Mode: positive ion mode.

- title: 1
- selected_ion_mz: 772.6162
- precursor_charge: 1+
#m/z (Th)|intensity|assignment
184.0731|999|C5H15NO4P+
133.0858|525|
177.1118|152|
117.0907|69|C6H13O2+
97.1006|52|C7H13+
131.0702|36|
111.1169|34|
Annotation: Level 3: PC O-36:2 | C44H86NO7P | [M+H]+. It comes off at 31.4 min.

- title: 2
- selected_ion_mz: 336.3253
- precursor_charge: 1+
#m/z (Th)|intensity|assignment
319.2993|999|C22H39O+
336.3258|918|precursor
301.2889|513|C22H37+
95.0853|172|C7H11+
109.1010|158|C8H13+
123.1166|104|C9H15+
97.1008|101|C7H13+
135.1169|99|C10H15+
114.0911|96|C6H12NO+
111.1165|91|C8H15+
149.1324|87|C11H17+
161.1323|83|C12H17+
121.1011|82|C9H13+
128.1068|82|C7H14NO+
156.1384|76|C9H18NO+
175.1479|73|C13H19+
137.1323|66|C10H17+
142.1226|64|C8H16NO+
198.1850|59|C12H24NO+
170.1536|58|C10H20NO+
163.1479|58|C12H19+
189.1636|58|
147.1169|56|C11H15+
184.1696|52|C11H22NO+
133.1012|52|C10H13+
212.2009|51|C13H26NO+
177.1637|49|C13H21+
165.1637|48|C12H21+
Annotation: Composition C22H42NO+; not identified further. It comes off at 31.6 min.

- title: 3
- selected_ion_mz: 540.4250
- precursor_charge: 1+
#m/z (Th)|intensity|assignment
340.3210|999|C21H42NO2+
283.2631|298|C18H35O2+
123.1167|227|C9H15+
102.0911|95|C5H12NO+
366.3366|57|C23H44NO2+
540.4262|35|precursor
Annotation: Composition C31H58NO6+; not identified further. Likely class: Fatty Acyls. It comes off at 33.8 min.

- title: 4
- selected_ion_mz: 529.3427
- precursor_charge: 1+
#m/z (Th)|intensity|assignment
417.2187|999|C24H34O4P+
473.2811|316|C28H42O4P+
361.1561|198|C20H26O4P+
Annotation: Tentative composition C32H50O4P+. It comes off at 34.4 min.

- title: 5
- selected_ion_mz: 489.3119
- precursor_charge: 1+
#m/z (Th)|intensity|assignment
377.1875|999|C21H30O4P+
433.2502|248|C25H38O4P+
321.1246|185|C17H22O4P+
Annotation: Likely formula C29H45O4P ([M+H]+, ion C29H46O4P+). It comes off at 37.4 min.
Candidates for C29H45O4P [M+H]+, with the chance of each: bis(2,4-ditert-butylphenyl) methyl phosphate, COP(=O)(Oc1ccc(C(C)(C)C)cc1C(C)(C)C)Oc1ccc(C(C)(C)C)cc1C(C)(C)C: 0.20 | other: 0.80

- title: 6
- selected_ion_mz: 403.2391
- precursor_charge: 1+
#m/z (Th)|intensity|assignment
347.1768|999|C20H28O3P+
291.1140|870|C16H20O3P+
235.0518|236|C12H12O3P+
283.2655|102|
284.2674|94|
390.1970|39|
120.0574|38|
170.0826|37|
193.0589|37|
373.7932|35|
206.8463|35|
262.0192|35|
347.8116|35|
110.9163|35|
110.9212|33|
Annotation: Likely formula C24H35O3P ([M+H]+, ion C24H36O3P+). Likely class: Benzene and substituted derivatives. It comes off at 38.3 min.
Candidates for C24H35O3P [M+H]+, with the chance of each: CC(C)(C)c1ccc(OP(O)Oc2ccc(C(C)(C)C)cc2C(C)(C)C)cc1: 0.12 | CC(C)(C)c1ccc(OP(O)Oc2ccccc2C(C)(C)C)c(C(C)(C)C)c1: 0.09 | CCCCOP(Oc1ccc(C(C)(C)C)cc1)Oc1ccc(C(C)(C)C)cc1 (in silico): 0.04 | other: 0.75

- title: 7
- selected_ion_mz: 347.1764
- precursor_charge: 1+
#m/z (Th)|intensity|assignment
291.1143|999|C16H20O3P+
235.0518|754|C12H12O3P+
347.1770|337|precursor
Annotation: Likely formula C20H27O3P ([M+H]+, ion C20H28O3P+). Likely class: Benzene and substituted derivatives. It comes off at 38.4 min.
Candidates for C20H27O3P [M+H]+, with the chance of each: CC(C)(C)c1ccc(O[PH](=O)Oc2ccc(C(C)(C)C)cc2)cc1 (in silico): 0.11 | bis(4-butan-2-ylphenyl) hydrogen phosphite, CCC(C)c1ccc(OP(O)Oc2ccc(C(C)CC)cc2)cc1: 0.06 | bis(3-tert-butylphenyl) hydrogen phosphite, CC(C)(C)c1cccc(OP(O)Oc2cccc(C(C)(C)C)c2)c1: 0.04 | CC(C)(C)c1ccccc1O[PH](=O)Oc1ccccc1C(C)(C)C (in silico): 0.03 | (4-tert-butylphenoxy)-(4-tert-butylphenyl)phosphinic acid, CC(C)(C)c1ccc(OP(=O)(O)c2ccc(C(C)(C)C)cc2)cc1: 0.03 | other: 0.73

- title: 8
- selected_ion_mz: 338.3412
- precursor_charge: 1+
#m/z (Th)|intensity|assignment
338.3411|999|precursor
321.3145|208|C22H41O+
303.3038|176|C22H39+
97.1008|102|C7H13+
114.0912|88|C6H12NO+
149.1323|81|C11H17+
135.1168|79|C10H15+
111.1164|69|C8H15+
95.0852|52|C7H11+
142.1222|49|C8H16NO+
109.1013|46|C8H13+
123.1168|45|C9H15+
128.1065|44|C7H14NO+
163.1470|40|C12H19+
121.1014|35|C9H13+
198.1846|34|C12H24NO+
170.1524|34|
111.0797|34|C7H11O+
296.1496|32|
205.1950|31|
212.2004|30|C13H26NO+
97.0641|29|C6H9O+
177.1637|29|C13H21+
156.1386|29|C9H18NO+
226.2179|28|
100.0757|25|C5H10NO+
153.1279|25|C10H17O+
139.1109|22|C9H15O+
Annotation: Likely formula C22H43NO ([M+H]+, ion C22H44NO+). Likely class: Fatty Acyls. It comes off at 40.4 min.

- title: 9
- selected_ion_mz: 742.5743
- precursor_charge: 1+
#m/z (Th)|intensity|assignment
184.0723|999|C5H15NO4P+
683.6670|331|
601.7203|223|
725.8458|100|
502.3871|77|
724.9294|55|
704.6719|37|
707.7506|34|
645.7869|32|
Annotation: Lipid: PC O-34:3 (C42H80NO7P, [M+H]+). Only the total of carbons and double bonds is known. It comes off at 41.8 min.

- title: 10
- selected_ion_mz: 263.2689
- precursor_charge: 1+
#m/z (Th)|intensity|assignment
132.1382|999|C7H18NO+
104.9922|58|
245.2234|51|
222.9754|40|
Annotation: Composition C14H35N2O2+; not identified further. It comes off at 42.1 min.

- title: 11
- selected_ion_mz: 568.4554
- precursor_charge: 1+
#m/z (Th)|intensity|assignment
368.3516|999|C23H46NO2+
568.4561|290|precursor
123.1166|182|C9H15+
311.2940|94|C20H39O2+
394.3675|45|C25H48NO2+
328.3204|39|
Annotation: Tentative composition C33H62NO6+. It comes off at 42.6 min.

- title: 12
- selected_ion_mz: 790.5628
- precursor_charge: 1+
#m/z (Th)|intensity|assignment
184.0731|999|C5H15NO4P+
605.5504|135|C39H73O4+
185.0770|104|
124.9996|32|
Annotation: Likely formula C42H80NO10P ([M+H]+, ion C42H81NO10P+). Likely class: Glycerophospholipids. It comes off at 44.2 min.

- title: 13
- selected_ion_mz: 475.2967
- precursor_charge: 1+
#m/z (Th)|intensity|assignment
307.1089|999|C16H20O4P+
363.1714|820|C20H28O4P+
251.0468|404|C12H12O4P+
171.1302|36|
436.9744|32|
Annotation: Likely formula C28H43O4P ([M+H]+, ion C28H44O4P+). Likely class: Organic phosphoric acids and derivatives. It comes off at 45.0 min.
Candidates for C28H43O4P [M+H]+, with the chance of each: bis(2,4-ditert-butylphenyl) hydrogen phosphate, CC(C)(C)c1ccc(OP(=O)(O)Oc2ccc(C(C)(C)C)cc2C(C)(C)C)c(C(C)(C)C)c1: 0.35 | other: 0.65

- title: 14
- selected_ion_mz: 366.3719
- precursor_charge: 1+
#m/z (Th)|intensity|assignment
97.1008|999|C7H13+
366.3723|822|precursor
135.1166|704|C10H15+
95.0852|667|C7H11+
111.1165|598|C8H15+
109.1008|565|C8H13+
149.1323|553|C11H17+
121.1009|552|C9H13+
331.3356|545|C24H43+
114.0911|522|C6H12NO+
128.1068|443|C7H14NO+
349.3461|430|C24H45O+
163.1479|368|C12H19+
100.0753|346|C5H10NO+
125.0959|326|C8H13O+
123.1166|320|C9H15+
97.0644|307|C6H9O+
111.0801|300|C7H11O+
107.0852|296|C8H11+
139.1116|294|C9H15O+
142.1225|290|C8H16NO+
177.1632|235|C13H21+
156.1381|221|C9H18NO+
153.1274|205|C10H17O+
93.0695|187|C7H9+
170.1538|182|C10H20NO+
191.1793|182|C14H23+
167.1425|157|C11H19O+
Annotation: Likely formula C24H47NO ([M+H]+, ion C24H48NO+). Likely class: Fatty Acyls. It comes off at 46.3 min.

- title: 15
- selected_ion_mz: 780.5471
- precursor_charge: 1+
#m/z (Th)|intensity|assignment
597.4839|999|
721.4756|627|C39H71NaO8P+
146.9816|594|C2H5NaO4P+
184.0729|419|
780.5490|367|precursor
575.5024|313|
260.9922|71|
465.2362|31|
Annotation: Likely formula C42H80NO8P ([M+Na]+, ion C42H80NNaO8P+). It comes off at 54.3 min.

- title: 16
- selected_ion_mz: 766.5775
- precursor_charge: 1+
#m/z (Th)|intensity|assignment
184.0730|999|C5H15NO4P+
625.5157|156|
603.5339|148|C39H71O4+
164.0082|137|
120.9660|88|
124.9997|33|
Annotation: Composition C44H81NO7P+; not identified further. It comes off at 57.4 min.

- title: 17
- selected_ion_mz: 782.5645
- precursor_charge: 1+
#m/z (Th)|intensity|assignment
146.9817|999|C2H5NaO4P+
599.4999|756|
184.0730|655|
577.5181|564|
723.4927|198|C39H73NaO8P+
782.5674|70|precursor
467.2529|59|C23H41NaO6P+
Annotation: [M+Na]+ of PC 34:1, C42H82NO8P. It comes off at 57.8 min.

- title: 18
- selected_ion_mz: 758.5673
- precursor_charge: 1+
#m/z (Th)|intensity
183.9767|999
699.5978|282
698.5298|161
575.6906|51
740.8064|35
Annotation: Composition C42H81NO8P+; not identified further. Likely class: Glycerophospholipids. It comes off at 57.9 min.

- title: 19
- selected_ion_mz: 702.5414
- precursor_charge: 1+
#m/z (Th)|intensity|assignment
339.2892|999|C21H39O3+
364.2608|147|C18H39NO4P+
313.2734|145|C19H37O3+
266.2841|66|C18H36N+
Annotation: Likely formula C39H76NO7P ([M+H]+, ion C39H77NO7P+). Likely class: Glycerophospholipids. It comes off at 58.1 min.

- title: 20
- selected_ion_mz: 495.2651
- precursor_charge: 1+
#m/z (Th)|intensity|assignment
439.2037|999|C26H32O4P+
495.2663|847|precursor
383.1413|518|C22H24O4P+
440.2072|216|
327.0784|111|C18H16O4P+
384.1444|91|
Annotation: Composition C30H40O4P+; not identified further. Likely class: Organic phosphoric acids and derivatives. It comes off at 58.7 min.

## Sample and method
Source: Papio anubis
Acquired on: LTQ Orbitrap Velos (Thermo Scientific)
Preparation in this study: Lipid extraction from fetal left ventricle tissue; nanoACQUITY UPLC HSS T3 reverse-phase column, positive ESI, LTQ Orbitrap Velos, m/z 200-2000.
Sample: material: fetal cardiac tissue
Title: MetaboLights MTBLS426 - GNPS Sexual dimorphism in the fetal cardiac response to maternal nutrient restriction.
Keywords: Papio anubis
MassIVE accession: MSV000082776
